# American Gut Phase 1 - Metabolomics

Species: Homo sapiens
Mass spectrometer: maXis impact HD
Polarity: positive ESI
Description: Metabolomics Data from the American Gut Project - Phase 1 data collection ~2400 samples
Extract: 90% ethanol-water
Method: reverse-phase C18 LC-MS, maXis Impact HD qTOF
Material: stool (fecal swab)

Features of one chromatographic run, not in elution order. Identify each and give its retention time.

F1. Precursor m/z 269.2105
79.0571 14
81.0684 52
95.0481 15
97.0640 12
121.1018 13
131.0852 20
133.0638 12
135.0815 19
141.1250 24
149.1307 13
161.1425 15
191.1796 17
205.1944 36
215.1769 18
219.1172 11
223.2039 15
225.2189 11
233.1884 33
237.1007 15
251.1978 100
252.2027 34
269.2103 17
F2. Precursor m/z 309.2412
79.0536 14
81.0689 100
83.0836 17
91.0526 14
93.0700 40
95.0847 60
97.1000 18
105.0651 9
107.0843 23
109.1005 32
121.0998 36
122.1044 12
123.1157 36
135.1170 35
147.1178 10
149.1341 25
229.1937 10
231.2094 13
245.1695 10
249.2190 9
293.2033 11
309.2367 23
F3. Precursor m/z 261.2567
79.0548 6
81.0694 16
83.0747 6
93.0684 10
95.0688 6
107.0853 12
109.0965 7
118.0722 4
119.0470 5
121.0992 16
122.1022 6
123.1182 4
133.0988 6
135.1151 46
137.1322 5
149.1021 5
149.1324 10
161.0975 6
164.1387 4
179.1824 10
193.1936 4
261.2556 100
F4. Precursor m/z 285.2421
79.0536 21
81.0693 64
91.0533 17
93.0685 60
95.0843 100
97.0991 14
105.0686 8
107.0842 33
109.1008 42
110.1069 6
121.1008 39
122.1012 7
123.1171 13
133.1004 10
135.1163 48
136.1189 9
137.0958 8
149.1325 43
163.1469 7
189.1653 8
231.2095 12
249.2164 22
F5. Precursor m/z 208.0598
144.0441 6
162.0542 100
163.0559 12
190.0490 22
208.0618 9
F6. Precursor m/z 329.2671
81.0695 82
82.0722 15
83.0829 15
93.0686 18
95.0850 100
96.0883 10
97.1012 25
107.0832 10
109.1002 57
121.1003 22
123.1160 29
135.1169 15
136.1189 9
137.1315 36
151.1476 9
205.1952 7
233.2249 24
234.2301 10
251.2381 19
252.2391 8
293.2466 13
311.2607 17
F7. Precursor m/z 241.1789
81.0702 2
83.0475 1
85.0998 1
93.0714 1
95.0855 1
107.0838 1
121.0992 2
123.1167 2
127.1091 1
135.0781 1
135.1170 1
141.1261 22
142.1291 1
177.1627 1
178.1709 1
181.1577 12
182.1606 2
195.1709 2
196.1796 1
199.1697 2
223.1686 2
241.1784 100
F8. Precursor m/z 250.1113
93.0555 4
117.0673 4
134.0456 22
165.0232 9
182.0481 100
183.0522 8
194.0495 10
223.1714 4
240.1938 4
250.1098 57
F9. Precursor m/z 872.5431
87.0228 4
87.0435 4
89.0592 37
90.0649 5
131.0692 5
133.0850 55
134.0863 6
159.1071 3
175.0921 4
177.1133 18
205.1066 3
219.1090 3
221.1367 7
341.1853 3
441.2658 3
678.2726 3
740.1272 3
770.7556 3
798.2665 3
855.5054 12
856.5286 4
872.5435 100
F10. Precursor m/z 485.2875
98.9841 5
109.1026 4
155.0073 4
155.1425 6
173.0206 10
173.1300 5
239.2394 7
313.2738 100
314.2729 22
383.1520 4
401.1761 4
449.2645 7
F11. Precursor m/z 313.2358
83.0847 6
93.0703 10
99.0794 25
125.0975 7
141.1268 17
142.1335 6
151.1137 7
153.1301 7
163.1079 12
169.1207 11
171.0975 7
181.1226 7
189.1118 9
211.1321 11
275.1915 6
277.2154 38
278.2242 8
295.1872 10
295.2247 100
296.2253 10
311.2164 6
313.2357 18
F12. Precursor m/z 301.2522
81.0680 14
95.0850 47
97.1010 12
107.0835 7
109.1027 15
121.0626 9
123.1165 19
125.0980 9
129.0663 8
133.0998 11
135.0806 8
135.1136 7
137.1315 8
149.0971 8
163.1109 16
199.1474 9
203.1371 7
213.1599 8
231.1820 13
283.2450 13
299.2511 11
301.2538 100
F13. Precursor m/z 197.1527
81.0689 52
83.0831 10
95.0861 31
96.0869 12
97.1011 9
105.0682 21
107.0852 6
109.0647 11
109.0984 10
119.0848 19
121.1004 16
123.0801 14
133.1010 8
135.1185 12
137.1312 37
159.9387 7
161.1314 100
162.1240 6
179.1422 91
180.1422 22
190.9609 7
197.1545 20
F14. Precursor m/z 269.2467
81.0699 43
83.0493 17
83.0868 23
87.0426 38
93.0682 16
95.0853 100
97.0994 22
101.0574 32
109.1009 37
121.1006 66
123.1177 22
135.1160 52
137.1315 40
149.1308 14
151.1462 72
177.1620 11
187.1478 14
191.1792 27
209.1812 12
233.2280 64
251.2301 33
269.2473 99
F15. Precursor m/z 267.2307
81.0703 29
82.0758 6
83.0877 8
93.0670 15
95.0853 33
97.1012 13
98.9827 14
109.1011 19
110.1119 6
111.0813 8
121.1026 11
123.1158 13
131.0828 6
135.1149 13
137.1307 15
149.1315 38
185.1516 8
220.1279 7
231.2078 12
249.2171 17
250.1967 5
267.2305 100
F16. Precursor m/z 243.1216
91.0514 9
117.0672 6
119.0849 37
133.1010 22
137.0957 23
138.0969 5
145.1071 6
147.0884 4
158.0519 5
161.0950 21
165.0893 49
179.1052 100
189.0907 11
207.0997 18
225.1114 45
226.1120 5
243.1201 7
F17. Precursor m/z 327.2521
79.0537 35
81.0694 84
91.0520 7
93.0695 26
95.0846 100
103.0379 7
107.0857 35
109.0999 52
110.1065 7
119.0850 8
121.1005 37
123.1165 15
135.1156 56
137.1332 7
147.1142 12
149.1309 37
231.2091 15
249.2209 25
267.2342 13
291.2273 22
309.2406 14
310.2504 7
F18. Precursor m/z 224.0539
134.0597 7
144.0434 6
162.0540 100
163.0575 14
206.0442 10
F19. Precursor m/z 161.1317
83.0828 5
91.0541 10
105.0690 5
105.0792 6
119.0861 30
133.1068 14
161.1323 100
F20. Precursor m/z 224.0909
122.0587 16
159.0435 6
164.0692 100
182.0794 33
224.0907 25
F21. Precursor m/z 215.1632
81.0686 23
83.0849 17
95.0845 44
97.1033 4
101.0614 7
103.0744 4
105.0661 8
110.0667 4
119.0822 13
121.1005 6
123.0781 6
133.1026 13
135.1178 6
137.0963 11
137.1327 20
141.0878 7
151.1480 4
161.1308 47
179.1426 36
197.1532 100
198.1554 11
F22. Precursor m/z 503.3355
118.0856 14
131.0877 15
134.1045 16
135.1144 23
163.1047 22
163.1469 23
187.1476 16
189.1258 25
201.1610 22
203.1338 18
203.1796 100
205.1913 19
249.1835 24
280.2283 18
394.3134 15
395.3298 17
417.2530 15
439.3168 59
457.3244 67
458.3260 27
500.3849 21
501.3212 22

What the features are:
F1 (269.2105): The ion is C16H29O3+. Retention time: 316 s.
Assigned peaks: 81.0684 = C6H9+; 95.0481 = C6H7O+; 97.0640 = C6H9O+; 121.1018 = C9H13+; 131.0852 = C10H11+; 133.0638 = C9H9O+; 149.1307 = C11H17+; 191.1796 = C14H23+ loss of C2H6O3; 205.1944 = C15H25+ loss of CH2O2 + H2O; 215.1769 = C16H23+ loss of 3 H2O; 223.2039 = C15H27O+ loss of CH2O2; 225.2189 = C15H29O+ loss of CO2; 233.1884 = C16H25O+ loss of 2 H2O; 251.1978 = C16H27O2+ loss of H2O; 269.2103 = precursor
F2 (309.2412): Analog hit: Avocadene 1-acetate | C=CCCCCCCCCCCCC(O)CC(O)COC(C)=O | [M+H-H2O]+ | delta -2.0157 | -H2. That gives C19H33O3+. The link is tentative. Retention time: 338 s.
Assigned peaks: 79.0536 = C6H7+; 81.0689 = C6H9+; 83.0836 = C6H11+; 91.0526 = C7H7+; 93.0700 = C7H9+; 95.0847 = C7H11+; 97.1000 = C7H13+; 107.0843 = C8H11+; 109.1005 = C8H13+; 121.0998 = C9H13+; 123.1157 = C9H15+; 135.1170 = C10H15+; 231.2094 = C17H27+ loss of C2H6O3; 249.2190 = C17H29O+ loss of C2H4O2
F3 (261.2567): The ion is C19H33+. Retention time: 390 s.
Assigned peaks: 79.0548 = C6H7+; 81.0694 = C6H9+; 93.0684 = C7H9+; 107.0853 = C8H11+; 121.0992 = C9H13+; 135.1151 = C10H15+; 137.1322 = C10H17+; 149.1324 = C11H17+; 193.1936 = C14H25+ loss of C5H8; 261.2556 = precursor
F4 (285.2421): The ion is C17H33O3+. Retention time: 311 s.
Assigned peaks: 79.0536 = C6H7+; 81.0693 = C6H9+; 91.0533 = C7H7+; 93.0685 = C7H9+; 95.0843 = C7H11+; 105.0686 = C8H9+; 107.0842 = C8H11+; 109.1008 = C8H13+; 121.1008 = C9H13+; 123.1171 = C9H15+; 133.1004 = C10H13+; 135.1163 = C10H15+; 137.0958 = C9H13O+; 149.1325 = C11H17+; 231.2095 = C17H27+ loss of 3 H2O
F5 (208.0598): C10H10NO4+; most likely C10H9NO4 as [M+H]+. No structure assigned. Retention time: 122 s.
Chance of each structure for C10H9NO4 [M+H]+: 2-(6-hydroxy-2-oxo-1,3-dihydroindol-3-yl)acetic acid, O=C(O)CC1C(=O)Nc2cc(O)ccc21 (8%); 2-(7-hydroxy-2-oxo-1,3-dihydroindol-3-yl)acetic acid, O=C(O)CC1C(=O)Nc2c(O)cccc21 (7%); 2-(5-hydroxy-2-oxo-1,3-dihydroindol-3-yl)acetic acid, O=C(O)CC1C(=O)Nc2ccc(O)cc21 (in silico) (5%); something else (80%)
Assigned peaks: 144.0441 = C9H6NO+ loss of CH2O2 + H2O; 162.0542 = C9H8NO2+ loss of CH2O2; 190.0490 = C10H8NO3+ loss of H2O
F6 (329.2671): C19H37O4+; most likely C19H36O4 as [M+H]+. No structure assigned. Likely class: Fatty Acyls. Retention time: 389 s.
Chance of each structure for C19H36O4 [M+H]+: Avocadene 1-acetate, C=CCCCCCCCCCCCC(O)CC(O)COC(C)=O (24%); [(3R,5R)-1,3-dihydroxyheptadec-16-en-5-yl] acetate, C=CCCCCCCCCCCC(CC(O)CCO)OC(C)=O (6%); 3,5-dihydroxyheptadec-16-enyl acetate, C=CCCCCCCCCCCC(O)CC(O)CCOC(C)=O (3%); something else (67%)
Assigned peaks: 81.0695 = C6H9+; 93.0686 = C7H9+; 95.0850 = C7H11+; 97.1012 = C7H13+; 109.1002 = C8H13+; 121.1003 = C9H13+; 123.1160 = C9H15+; 135.1169 = C10H15+; 137.1315 = C10H17+; 151.1476 = C11H19+; 233.2249 = C17H29+ loss of C2H8O4; 293.2466 = C19H33O2+ loss of 2 H2O
F7 (241.1789): The ion is C14H25O3+. Confidence 0.99. Retention time: 291 s.
Assigned peaks: 81.0702 = C6H9+; 83.0475 = C5H7O+; 85.0998 = C6H13+; 95.0855 = C7H11+; 107.0838 = C8H11+; 121.0992 = C9H13+; 123.1167 = C9H15+; 135.1170 = C10H15+; 141.1261 = C9H17O+; 177.1627 = C13H21+ loss of CH2O2 + H2O; 181.1577 = C12H21O+ loss of C2H4O2; 199.1697 = C12H23O2+ loss of C2H2O; 223.1686 = C14H23O2+ loss of H2O; 241.1784 = precursor
F8 (250.1113): C11H16N5S+; most likely C11H15N5S as [M+H]+. No structure assigned. Likely class: Imidazopyrimidines. Confidence 0.95. Retention time: 241 s.
Chance of each structure for C11H15N5S [M+H]+: N-(3-methylbut-2-enyl)-2-methylsulfanyl-7H-purin-6-amine, CSc1nc(NCC=C(C)C)c2[nH]cnc2n1 (34%); something else (66%)
Assigned peaks: 134.0456 = C5H4N5+; 165.0232 = C6H5N4S+ loss of C5H11N; 182.0481 = C6H8N5S+ loss of C5H8; 194.0495 = C7H8N5S+ loss of C4H8; 250.1098 = precursor
F9 (872.5431): The ion is C38H82NO20+. Confidence 0.97. Retention time: 199 s.
Assigned peaks: 87.0435 = C4H7O2+; 89.0592 = C4H9O2+; 131.0692 = C6H11O3+; 133.0850 = C6H13O3+; 205.1066 = C9H17O5+; 221.1367 = C10H21O5+; 341.1853 = C25H25O+; 441.2658 = C20H41O10+; 855.5054 = C38H79O20+ loss of NH3; 872.5435 = precursor
F10 (485.2875): C22H45O9P, [M+H]+: LPG 16:0 or an isomer (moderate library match). Retention time: 329 s.
Assigned peaks: 155.1425 = C10H19O+; 173.0206 = C3H10O6P+; 313.2738 = C19H37O3+; 449.2645 = C22H42O7P+ loss of 2 H2O
F11 (313.2358): C18H33O4+; most likely C18H32O4 as [M+H]+. No structure assigned. Likely class: Fatty Acyls. Retention time: 269 s.
Assigned peaks: 83.0847 = C6H11+; 93.0703 = C7H9+; 99.0794 = C6H11O+; 141.1268 = C9H17O+; 169.1207 = C10H17O2+; 181.1226 = C11H17O2+; 189.1118 = C9H17O4+; 211.1321 = C12H19O3+; 277.2154 = C18H29O2+ loss of 2 H2O; 295.2247 = C18H31O3+ loss of H2O; 313.2357 = precursor
F12 (301.2522): The ion is C21H33O+. Confidence 0.95. Retention time: 326 s.
Chance of each structure for C21H32O [M+H]+: Allylestrenol, C=CCC1(O)CCC2C3CCC4=CCCCC4C3CCC21C (47%); COC=C1CCC2C3(C)CCCC(C)(C)C3CCC23C=CC13 (9%); CC1(C)CCCC2(C)C1=CCC1C3CC(=O)CC3(C)CCC12 (7%); something else (37%)
Assigned peaks: 81.0680 = C6H9+; 95.0850 = C7H11+; 97.1010 = C7H13+; 107.0835 = C8H11+; 121.0626 = C8H9O+; 123.1165 = C9H15+; 133.0998 = C10H13+; 135.0806 = C9H11O+; 137.1315 = C10H17+; 163.1109 = C11H15O+; 199.1474 = C15H19+
F13 (197.1527): The ion is C12H21O2+. Confidence 1.00. Retention time: 341 s.
Assigned peaks: 81.0689 = C6H9+; 95.0861 = C7H11+; 97.1011 = C7H13+; 105.0682 = C8H9+ loss of C4H12O2; 107.0852 = C8H11+ loss of C4H10O2; 109.0647 = C7H9O+ loss of C5H12O; 119.0848 = C9H11+ loss of C3H10O2; 121.1004 = C9H13+ loss of C3H8O2; 123.0801 = C8H11O+ loss of C4H10O; 133.1010 = C10H13+ loss of C2H8O2; 137.1312 = C10H17+ loss of C2H4O2; 161.1314 = C12H17+ loss of 2 H2O; 179.1422 = C12H19O+ loss of H2O; 197.1545 = precursor
F14 (269.2467): The ion is C17H33O2+. Confidence 1.00. Retention time: 348 s.
Assigned peaks: 81.0699 = C6H9+; 83.0493 = C5H7O+; 87.0426 = C4H7O2+; 93.0682 = C7H9+; 95.0853 = C7H11+; 97.0994 = C7H13+; 109.1009 = C8H13+; 121.1006 = C9H13+; 135.1160 = C10H15+; 137.1315 = C10H17+; 151.1462 = C11H19+; 191.1792 = C14H23+ loss of C3H10O2; 269.2473 = precursor
F15 (267.2307): The ion is C17H31O2+. Confidence 0.99. Retention time: 311 s.
Assigned peaks: 81.0703 = C6H9+; 95.0853 = C7H11+; 97.1012 = C7H13+; 109.1011 = C8H13+; 123.1158 = C9H15+; 135.1149 = C10H15+; 137.1307 = C10H17+; 149.1315 = C11H17+; 185.1516 = C11H21O2+ loss of C6H10; 231.2078 = C17H27+ loss of 2 H2O; 267.2305 = precursor
F16 (243.1216): C12H19O5+; most likely C12H18O5 as [M+H]+. No structure assigned. Retention time: 161 s.
Chance of each structure for C12H18O5 [M+H]+: O=C(O)CCC12CCCCC1(O)OC(=O)CC2 (10%); O=C(O)CCC1(CCC(=O)O)CCCCC1=O (9%); O=C(O)CCCCC1C(=O)CCC1CC(=O)O (in silico) (7%); CC1CCC(CC(=O)O)C(CCC(=O)O)C1=O (5%); 3-[3-(2-carboxyethyl)-2-oxocyclohexyl]propanoic acid, O=C(O)CCC1CCCC(CCC(=O)O)C1=O (4%); something else (65%)
Assigned peaks: 119.0849 = C9H11+; 133.1010 = C10H13+; 137.0957 = C9H13O+; 161.0950 = C11H13O+ loss of CH6O4; 165.0893 = C10H13O2+ loss of C2H6O3; 179.1052 = C11H15O2+ loss of CH2O2 + H2O; 189.0907 = C12H13O2+ loss of 3 H2O; 207.0997 = C12H15O3+ loss of 2 H2O; 225.1114 = C12H17O4+ loss of H2O; 243.1201 = precursor
F17 (327.2521): C19H35O4+; most likely C19H34O4 as [M+H]+. No structure assigned. Retention time: 347 s.
Chance of each structure for C19H34O4 [M+H]+: Avocadyne Acetate, C#CCCCCCCCCCCCC(O)CC(O)COC(C)=O (30%); 1,2-dihydroxyheptadec-16-yn-4-yl acetate, C#CCCCCCCCCCCCC(CC(O)CO)OC(C)=O (5%); something else (65%)
Assigned peaks: 79.0537 = C6H7+; 81.0694 = C6H9+; 93.0695 = C7H9+; 95.0846 = C7H11+; 103.0379 = C4H7O3+; 107.0857 = C8H11+; 109.0999 = C8H13+; 119.0850 = C9H11+; 121.1005 = C9H13+; 123.1165 = C9H15+; 135.1156 = C10H15+; 137.1332 = C10H17+; 149.1309 = C11H17+; 231.2091 = C17H27+ loss of C2H8O4; 249.2209 = C17H29O+ loss of C2H6O3; 309.2406 = C19H33O3+ loss of H2O
F18 (224.0539): C10H10NO5+; most likely C10H9NO5 as [M+H]+. No structure assigned. Retention time: 33 s.
Chance of each structure for C10H9NO5 [M+H]+: 2,3-dihydro-3,5-dihydroxy-2-oxo-3-indoleacetic acid, O=C(O)CC1(O)C(=O)Nc2ccc(O)cc21 (45%); something else (55%)
Assigned peaks: 134.0597 = C8H8NO+ loss of C2H2O4; 144.0434 = C9H6NO+ loss of CH4O4; 162.0540 = C9H8NO2+ loss of CH2O3; 206.0442 = C10H8NO4+ loss of H2O
F19 (161.1317): The ion is C12H17+. Retention time: 342 s.
Assigned peaks: 91.0541 = C7H7+ loss of C5H10; 105.0690 = C8H9+ loss of C4H8; 119.0861 = C9H11+ loss of C3H6; 161.1323 = precursor
F20 (224.0909): C11H14NO4+; most likely C11H13NO4 as [M+H]+. No structure assigned. Retention time: 144 s.
Chance of each structure for C11H13NO4 [M+H]+: 3-(3-acetamido-4-hydroxyphenyl)propanoic acid, CC(=O)Nc1cc(CCC(=O)O)ccc1O (26%); something else (74%)
Assigned peaks: 122.0587 = C7H8NO+; 159.0435 = C10H7O2+ loss of CH7NO2; 164.0692 = C9H10NO2+ loss of C2H4O2; 182.0794 = C9H12NO3+ loss of C2H2O; 224.0907 = precursor
F21 (215.1632): Level 3: related to the [M+H]+ ion of 3-hydroxylauric acid, CCCCCCCCCC(O)CC(=O)O, with -H2 (-2.0157 Da). Ion C12H23O3+, neutral C12H22O3. Treat the relationship as a lead only. Retention time: 310 s.
Assigned peaks: 81.0686 = C6H9+; 83.0849 = C6H11+; 95.0845 = C7H11+; 121.1005 = C9H13+ loss of C3H10O3; 137.0963 = C9H13O+ loss of C3H10O2; 137.1327 = C10H17+ loss of C2H6O3; 161.1308 = C12H17+ loss of 3 H2O; 179.1426 = C12H19O+ loss of 2 H2O; 197.1532 = C12H21O2+ loss of H2O
F22 (503.3355): The ion is C30H47O6+. Retention time: 313 s.
Chance of each structure for C30H46O6 [M+H]+: Medicagenic acid, CC1(C)CCC2(C(=O)O)CCC3(C)C(=CCC4C5(C)CC(O)C(O)C(C)(C(=O)O)C5CCC43C)C2C1 (22%); C=C(CO)C1CCC2(C(=O)O)CCC3(C)C(CCC4C5(C)CCC(O)C(C)(C(=O)O)C5CCC43C)C12 (3%); something else (75%)
Assigned peaks: 163.1469 = C12H19+; 187.1476 = C14H19+; 189.1258 = C13H17O+; 201.1610 = C15H21+; 203.1796 = C15H23+; 249.1835 = C16H25O2+; 395.3298 = C28H43O+; 439.3168 = C29H43O3+ loss of CH2O2 + H2O; 457.3244 = C29H45O4+ loss of CH2O2
